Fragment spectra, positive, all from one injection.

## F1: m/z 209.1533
strong (>30%): 83.050 [C5H7O+]
medium (5-30%): 55.055 [C4H7+] 67.055 [C5H7+] 79.055 [C6H7+] 81.070 [C6H9+] 91.055 [C7H7+] 93.070 [C7H9+] 95.086 [C7H11+] 107.086 [C8H11+] 111.081 [C7H11O+] 121.101 [C9H13+] 149.132 [C11H17+] 163.148 [C12H19+] 191.142 [C13H19O+] 209.153 [C13H21O2+ precursor]
weak (<5%): 55.019 [C3H3O+] 57.071 [C4H9+] 69.071 [C5H9+] 109.101 [C8H13+]
Interpretation: Composition C13H21O2+; not identified further. CE 27.5.

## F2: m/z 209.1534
strong (>30%): 81.070 [C6H9+] 95.086 [C7H11+] 107.086 [C8H11+] 121.101 [C9H13+] 151.112 [C10H15O+] 165.127 [C11H17O+] 191.143 [C13H19O+] 209.153 [C13H21O2+ precursor]
medium (5-30%): 69.034 [C4H5O+] 69.071 [C5H9+] 79.055 [C6H7+] 81.034 [C5H5O+] 83.050 [C5H7O+] 93.070 [C7H9+] 95.050 [C6H7O+] 105.070 [C8H9+] 109.065 [C7H9O+] 109.101 [C8H13+] 123.080 [C8H11O+] 123.117 [C9H15+] 133.101 [C10H13+] 135.080 [C9H11O+] 137.096 [C9H13O+] 147.117 [C11H15+] 149.096 [C10H13O+] 149.132 [C11H17+] 163.148 [C12H19+] 173.132 [C13H17+]
Interpretation: Composition C13H21O2+; not identified further. CE 27.5.

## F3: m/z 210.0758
strong (>30%): 136.039 [C7H6NO2+] 178.050 [C9H8NO3+] 210.076 [C10H12NO4+ precursor]
medium (5-30%): 75.045 [C3H7O2+] 95.049 [C6H7O+] 108.045 [C6H6NO+] 122.060 [C7H8NO+] 135.031 [C7H5NO2+•] 146.024 150.055 [C8H8NO2+] 153.042 [C7H7NO3+•]
weak (<5%): 149.047
Interpretation: Composition C10H12NO4+; not identified further. CE 27.5.

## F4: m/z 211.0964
strong (>30%): 123.044 [C7H7O2+] 151.075 [C9H11O2+] 179.070 [C10H11O3+]
medium (5-30%): 67.055 [C5H7+] 79.055 [C6H7+] 81.071 [C6H9+] 91.055 [C7H7+] 93.070 [C7H9+] 95.050 [C6H7O+] 95.086 [C7H11+] 103.055 [C8H7+] 105.070 [C8H9+] 107.086 [C8H11+] 109.101 [C8H13+] 118.041 119.049 [C8H7O+] 119.086 [C9H11+] 123.080 [C8H11O+] 133.065 [C9H9O+] 133.101 [C10H13+] 135.117 147.044 [C9H7O2+] 149.060 [C9H9O2+] 150.068 [C9H10O2+•] 165.091 [C10H13O2+] 167.070 [C9H11O3+] 193.086 [C11H13O3+] 211.095 [C11H15O4+ precursor]
Interpretation: Composition C11H15O4+; not identified further. CE 27.5.

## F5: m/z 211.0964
strong (>30%): 105.070 [C8H9+] 123.044 [C7H7O2+] 151.075 [C9H11O2+] 179.070 [C10H11O3+] 193.086 [C11H13O3+]
medium (5-30%): 67.055 [C5H7+] 79.055 [C6H7+] 81.071 [C6H9+] 91.055 [C7H7+] 93.070 [C7H9+] 95.050 [C6H7O+] 95.086 [C7H11+] 103.055 [C8H7+] 107.086 [C8H11+] 109.102 [C8H13+] 118.042 [C8H6O+•] 119.049 [C8H7O+] 121.065 [C8H9O+] 133.065 [C9H9O+] 133.101 [C10H13+] 135.117 137.060 [C8H9O2+] 149.060 [C9H9O2+] 150.068 [C9H10O2+•] 163.148 165.091 [C10H13O2+] 167.070 [C9H11O3+] 211.095 [C11H15O4+ precursor]
Interpretation: Composition C11H15O4+; not identified further. CE 27.5.

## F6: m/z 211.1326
strong (>30%): 55.055 [C4H7+] 67.055 [C5H7+] 79.055 [C6H7+] 81.034 [C5H5O+] 81.070 [C6H9+] 83.050 [C5H7O+] 83.086 [C6H11+] 91.055 [C7H7+] 95.050 [C6H7O+]
medium (5-30%): 57.034 [C3H5O+] 69.034 [C4H5O+] 69.071 [C5H9+] 93.070 [C7H9+] 95.086 [C7H11+] 97.101 [C7H13+] 105.070 [C8H9+] 107.086 [C8H11+] 111.081 [C7H11O+] 119.086 [C9H11+] 121.101 [C9H13+] 129.070 [C10H9+] 131.085 [C10H11+] 133.101 [C10H13+] 147.117 [C11H15+] 157.101 [C12H13+] 175.112 [C12H15O+] 193.122 [C12H17O2+] 211.133 [C12H19O3+ precursor]
Interpretation: Composition C12H19O3+; not identified further. CE 27.5.
Candidates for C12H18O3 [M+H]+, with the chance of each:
- 47% 2-furan-octanoic acid, O=C(O)CCCCCCCc1ccco1
- 53% something else

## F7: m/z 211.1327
strong (>30%): 55.055 [C4H7+] 79.055 [C6H7+] 81.034 [C5H5O+] 81.070 [C6H9+] 83.050 [C5H7O+] 83.086 [C6H11+] 91.055 [C7H7+] 95.050 [C6H7O+] 193.122 [C12H17O2+]
medium (5-30%): 67.055 [C5H7+] 69.034 [C4H5O+] 69.071 [C5H9+] 93.070 [C7H9+] 95.086 [C7H11+] 105.070 [C8H9+] 107.049 [C7H7O+] 107.086 [C8H11+] 111.081 [C7H11O+] 119.086 [C9H11+] 121.101 [C9H13+] 129.070 [C10H9+] 131.085 [C10H11+] 133.101 [C10H13+] 147.116 [C11H15+] 157.101 [C12H13+] 175.112 [C12H15O+] 179.070 211.131 [C12H19O3+ precursor]
Interpretation: Composition C12H19O3+; not identified further. CE 27.5.
Candidates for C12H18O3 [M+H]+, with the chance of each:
- 47% 2-furan-octanoic acid, O=C(O)CCCCCCCc1ccco1
- 53% something else

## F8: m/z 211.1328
strong (>30%): 91.055 [C7H7+] 105.070 [C8H9+] 133.101 [C10H13+] 151.112 [C10H15O+ from *C1CCC(=O)C1CC=CCC]
medium (5-30%): 55.055 [C4H7+ from *C=CCC] 67.055 [C5H7+] 69.071 [C5H9+ from *CC=CCC] 71.050 [C4H7O+] 79.055 [C6H7+] 81.070 [C6H9+] 83.050 [C5H7O+] 85.065 [C5H9O+] 93.070 [C7H9+] 95.050 [C6H7O+] 95.086 [C7H11+] 99.081 107.086 [C8H11+] 109.065 [C7H9O+] 109.102 [C8H13+] 119.086 [C9H11+] 131.086 [C10H11+] 137.060 [C8H9O2+] 137.096 147.117 [C11H15+] 155.070 [C8H11O3+ from *CC1C(=O)CCC1CC(=O)O] 175.112 [C12H15O+] 193.122 [C12H17O2+] 211.132 [C12H19O3+ precursor]
Interpretation: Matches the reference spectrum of Jasmonic acid. Formula C12H18O3, ion [M+H]+, structure O=C(O)CC1CCC(=O)C1CC=CCC. No standard was run, so an isomer is possible. Compound class: Lipids and lipid-like molecules > Fatty Acyls. CE 27.5.

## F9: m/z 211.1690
strong (>30%): 95.086 [C7H11+] 107.086 [C8H11+] 109.101 [C8H13+] 135.117 [C10H15+]
medium (5-30%): 55.055 [C4H7+] 67.055 [C5H7+] 69.034 [C4H5O+] 69.071 [C5H9+] 79.055 [C6H7+] 81.070 [C6H9+] 83.050 [C5H7O+] 83.086 [C6H11+] 93.070 [C7H9+] 105.070 [C8H9+] 109.065 [C7H9O+] 119.086 121.101 [C9H13+] 123.044 123.080 [C8H11O+] 123.117 [C9H15+] 133.101 [C10H13+] 137.096 [C9H13O+] 149.132 [C11H17+] 151.112 [C10H15O+] 151.148 [C11H19+] 175.148 [C13H19+] 179.070 193.159 [C13H21O+]
Interpretation: Composition C13H23O2+; not identified further. CE 27.5.

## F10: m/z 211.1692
strong (>30%): 67.055 [C5H7+] 81.070 [C6H9+] 95.086 [C7H11+] 109.101 [C8H13+] 111.081 [C7H11O+] 119.086 123.081 [C8H11O+] 133.101 [C10H13+] 135.117 [C10H15+] 137.096 [C9H13O+] 175.148 [C13H19+]
medium (5-30%): 55.055 [C4H7+] 69.071 [C5H9+] 79.055 [C6H7+] 83.050 [C5H7O+] 83.086 [C6H11+] 91.055 [C7H7+] 93.070 [C7H9+] 97.065 [C6H9O+] 105.070 [C8H9+] 107.086 [C8H11+] 109.065 [C7H9O+] 121.101 [C9H13+] 123.117 [C9H15+] 149.132 [C11H17+] 167.070 193.159 [C13H21O+] 211.169 [C13H23O2+ precursor]
Interpretation: Composition C13H23O2+; not identified further. CE 27.5.

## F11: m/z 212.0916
strong (>30%): 134.060 [C8H8NO+] 152.070 [C8H10NO2+] 162.055 [C9H8NO2+] 179.058 [C9H9NO3+•] 194.081 [C10H12NO3+] 212.091 [C10H14NO4+ precursor]
medium (5-30%): 65.039 [C5H5+] 79.055 [C6H7+] 92.050 [C6H6N+] 93.034 [C6H5O+] 106.065 [C7H8N+] 109.065 [C7H9O+] 120.045 [C7H6NO+] 121.029 [C7H5O2+] 124.076 [C7H10NO+] 128.062 129.070 136.039 [C7H6NO2+] 138.055 [C7H8NO2+] 148.038 150.055 [C8H8NO2+] 151.063 157.065 164.034 [C8H6NO3+] 166.086 [C9H12NO2+] 178.050 [C9H8NO3+] 180.065 [C9H10NO3+] 185.059
Interpretation: C10H14NO4+; most likely C10H13NO4 as [M+H]+. No structure assigned. CE 27.5.

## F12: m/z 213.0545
strong (>30%): 128.062 [C10H8+•] 129.070 [C10H9+] 157.065 [C11H9O+] 185.060 [C12H9O2+] 213.054 [C13H9O3+ precursor]
medium (5-30%): 115.054 [C9H7+] 128.008 141.070 [C11H9+] 155.060 169.065 [C12H9O+] 184.052
weak (<5%): 139.054 [C11H7+] 145.065 167.049 [C12H7O+] 168.057
Interpretation: Composition C13H9O3+; not identified further. CE 27.5.

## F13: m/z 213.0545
strong (>30%): 128.062 [C10H8+•] 129.070 [C10H9+] 157.065 [C11H9O+] 185.060 [C12H9O2+] 213.054 [C13H9O3+ precursor]
medium (5-30%): 115.054 [C9H7+] 141.070 [C11H9+] 145.065 155.060 169.065 [C12H9O+] 184.052 [C12H8O2+•]
weak (<5%): 139.054 [C11H7+] 167.049 [C12H7O+] 171.044 [C11H7O2+]
Interpretation: Composition C13H9O3+; not identified further. CE 27.5.

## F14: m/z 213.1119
strong (>30%): 107.049 [C7H7O+] 167.070 [C9H11O3+]
medium (5-30%): 79.055 [C6H7+] 103.054 [C8H7+] 105.070 [C8H9+] 115.054 [C9H7+] 123.044 [C7H7O2+] 129.070 [C10H9+] 135.080 [C9H11O+] 157.065 163.075 [C10H11O2+] 195.101 [C11H15O3+]
weak (<5%): 91.055 [C7H7+]
Interpretation: Composition C11H17O4+; not identified further. Likely class: Phenols. CE 27.5.

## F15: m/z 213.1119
strong (>30%): 107.049 [C7H7O+] 167.070 [C9H11O3+]
medium (5-30%): 79.055 [C6H7+] 103.055 [C8H7+] 123.044 [C7H7O2+] 135.080 [C9H11O+] 163.075 [C10H11O2+] 195.101 [C11H15O3+]
weak (<5%): 91.055 [C7H7+] 105.070 [C8H9+] 115.054 [C9H7+] 129.070 [C10H9+]
Interpretation: Composition C11H17O4+; not identified further. Likely class: Phenols. CE 27.5.

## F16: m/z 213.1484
strong (>30%): 67.055 [C5H7+] 79.055 [C6H7+] 81.070 [C6H9+] 93.070 [C7H9+] 107.086 [C8H11+]
medium (5-30%): 55.055 [C4H7+] 57.034 [C3H5O+] 69.071 [C5H9+] 71.050 [C4H7O+] 83.050 [C5H7O+] 83.086 [C6H11+] 91.055 [C7H7+] 95.050 [C6H7O+] 95.086 [C7H11+] 97.065 [C6H9O+] 105.070 [C8H9+] 111.080 [C7H11O+] 117.070 [C9H9+] 121.101 [C9H13+] 131.086 [C10H11+] 133.101 [C10H13+] 135.117 [C10H15+] 145.101 [C11H13+] 149.132 [C11H17+] 159.117 [C12H15+] 171.117 177.128 [C12H17O+] 195.137 [C12H19O2+]
Interpretation: Composition C12H21O3+; not identified further. CE 27.5.

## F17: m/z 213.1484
strong (>30%): 67.055 [C5H7+] 79.055 [C6H7+] 81.071 [C6H9+] 93.070 [C7H9+] 107.086 [C8H11+] 149.132 [C11H17+]
medium (5-30%): 55.055 [C4H7+] 57.034 [C3H5O+] 69.071 [C5H9+] 71.050 [C4H7O+] 83.086 [C6H11+] 88.076 91.055 [C7H7+] 95.050 [C6H7O+] 95.086 [C7H11+] 97.065 [C6H9O+] 98.976 105.070 [C8H9+] 109.101 [C8H13+] 116.986 117.070 [C9H9+] 121.101 [C9H13+] 123.117 [C9H15+] 131.086 [C10H11+] 133.101 [C10H13+] 135.117 [C10H15+] 159.117 [C12H15+] 195.138 [C12H19O2+]
Interpretation: Composition C12H21O3+; not identified further. CE 27.5.

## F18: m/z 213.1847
strong (>30%): 95.086 [C7H11+] 107.086 [C8H11+] 121.101 177.164 [C13H21+]
medium (5-30%): 55.055 [C4H7+] 67.055 [C5H7+] 69.071 [C5H9+] 79.055 [C6H7+] 81.070 [C6H9+] 83.086 [C6H11+] 85.065 [C5H9O+] 93.070 [C7H9+] 97.102 [C7H13+] 99.081 [C6H11O+] 105.070 [C8H9+] 109.101 [C8H13+] 111.081 [C7H11O+] 125.096 [C8H13O+] 135.117 [C10H15+] 137.133 [C10H17+] 195.174 [C13H23O+] 213.185 [C13H25O2+ precursor]
weak (<5%): 55.019 [C3H3O+] 57.071 [C4H9+] 71.050 [C4H7O+] 91.055 [C7H7+] 107.050 149.133 [C11H17+]
Interpretation: Composition C13H25O2+; not identified further. CE 27.5.

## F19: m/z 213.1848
strong (>30%): 95.086 [C7H11+] 99.081 [C6H11O+] 107.086 [C8H11+] 121.101 177.164 [C13H21+]
medium (5-30%): 55.055 [C4H7+] 67.055 [C5H7+] 69.071 [C5H9+] 71.050 [C4H7O+] 79.055 [C6H7+] 81.070 [C6H9+] 83.086 [C6H11+] 85.065 [C5H9O+] 93.070 [C7H9+] 97.101 [C7H13+] 109.101 [C8H13+] 111.081 [C7H11O+] 125.096 [C8H13O+] 135.117 [C10H15+] 137.133 [C10H17+] 149.133 [C11H17+] 195.174 [C13H23O+] 213.184 [C13H25O2+ precursor]
weak (<5%): 55.019 [C3H3O+] 105.070 [C8H9+] 113.096 [C7H13O+]
Interpretation: C13H25O2+; most likely C13H24O2 as [M+H]+. No structure assigned. CE 27.5.

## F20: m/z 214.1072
strong (>30%): 81.034 [C5H5O+] 85.065 [C5H9O+] 95.050 [C6H7O+] 122.060 [C7H8NO+] 123.044 [C7H7O2+] 136.076 [C8H10NO+] 141.055 [C7H9O3+] 150.055 [C8H8NO2+] 164.070 [C9H10NO2+] 196.097 [C10H14NO3+] 214.107 [C10H16NO4+ precursor]
medium (5-30%): 53.039 [C4H5+] 55.055 [C4H7+] 56.966 67.055 [C5H7+] 71.050 [C4H7O+] 79.055 [C6H7+] 94.066 [C6H8N+] 96.058 104.050 [C7H6N+] 109.029 [C6H5O2+] 109.065 [C7H9O+] 113.060 [C6H9O2+] 132.044 [C8H6NO+] 137.060 [C8H9O2+] 150.969 154.086 [C8H12NO2+] 182.081 [C9H12NO3+]
Interpretation: C10H16NO4+; most likely C10H15NO4 as [M+H]+. No structure assigned. CE 27.5.
Candidates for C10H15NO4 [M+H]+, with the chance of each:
- 39% 2-(2,6-dihydroxy-3,4-dimethoxycyclohexylidene)acetonitrile, COC1CC(O)C(=CC#N)C(O)C1OC
- 4% dimethyl 3-(cyanomethyl)hexanedioate, COC(=O)CCC(CC#N)CC(=O)OC
- 57% something else

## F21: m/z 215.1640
strong (>30%): 55.055 [C4H7+] 69.071 [C5H9+] 81.070 [C6H9+] 95.086 [C7H11+] 105.070 [C8H9+] 119.086 [C9H11+] 133.101 [C10H13+] 161.132 [C12H17+]
medium (5-30%): 67.055 [C5H7+] 79.055 [C6H7+] 83.086 [C6H11+] 85.065 [C5H9O+] 91.055 [C7H7+] 93.070 [C7H9+] 97.065 [C6H9O+] 107.086 [C8H11+] 109.101 [C8H13+] 131.085 [C10H11+] 132.958 137.071 137.133 [C10H17+] 145.101 [C11H13+] 150.969 159.117 169.076 173.023 173.061 179.143 [C12H19O+]
Interpretation: C12H23O3+; most likely C12H22O3 as [M+H]+. No structure assigned. CE 27.5.

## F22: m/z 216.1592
strong (>30%): 86.097 [C5H12N+] 128.107 [C7H14NO+ from *CN(CCCC)C(C)=O] 170.117 [C9H16NO2+]
medium (5-30%): 174.149 [C9H20NO2+]
Interpretation: [M+H]+ of Ethyl 3-(N-butylacetamido)propionate (C11H21NO3); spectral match. CCCCN(CCC(=O)OCC)C(C)=O A positional isomer or stereoisomer could give the same spectrum. (Carboxylic acids and derivatives). CE 27.5.

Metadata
Organism listed for the study: Clematis chinensis
MS platform: Q Exactive
Data set: Reference metabolome of Clematis chinensis, several tissues, redundant spectra removed
